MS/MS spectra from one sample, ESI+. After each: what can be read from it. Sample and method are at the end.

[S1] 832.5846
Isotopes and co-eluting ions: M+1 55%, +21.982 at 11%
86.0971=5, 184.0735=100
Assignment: Ion C48H83NO8P+, likely [M+H]+ of C48H82NO8P; structure open. Likely class: Glycerophospholipids. Retention time: 8.3 min. CE 25.

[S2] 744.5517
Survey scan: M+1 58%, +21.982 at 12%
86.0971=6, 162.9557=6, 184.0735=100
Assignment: Ion formula C41H79NO8P+; adduct and structure open. Retention time: 8.2 min. CE 25.

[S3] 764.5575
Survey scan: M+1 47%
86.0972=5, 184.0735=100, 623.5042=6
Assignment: [M+H]+ of PC O-36:6, C44H78NO7P (rule-based lipid annotation). Only the total of carbons and double bonds is known. Retention time: 8.2 min. CE 25.

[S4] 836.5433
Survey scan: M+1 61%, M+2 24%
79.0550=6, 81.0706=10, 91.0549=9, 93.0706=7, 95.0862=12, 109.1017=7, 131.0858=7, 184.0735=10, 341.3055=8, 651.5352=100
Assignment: [M+H]+ of PS 40:6, C46H78NO10P (rule-based lipid annotation). Only the total of carbons and double bonds is known. Retention time: 8.3 min. CE 25.

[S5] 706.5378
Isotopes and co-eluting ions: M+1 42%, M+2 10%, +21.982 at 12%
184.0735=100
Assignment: Lipid PC 30:0 (C38H76NO8P, [M+H]+); chains and positions are not fixed. Retention time: 8.3 min. CE 25.

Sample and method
Sample origin: Homo sapiens
Instrument: Thermo Q Exactive Orbitrap
Strain: RCC4
Medium: DMEM with 10% fetal bovine serum
Genotype: STBD1 knockdown (shSTBD1)
Method: positive ion mode
Material: renal cancer cells
Extract: methanol-chloroform lipid extraction
Data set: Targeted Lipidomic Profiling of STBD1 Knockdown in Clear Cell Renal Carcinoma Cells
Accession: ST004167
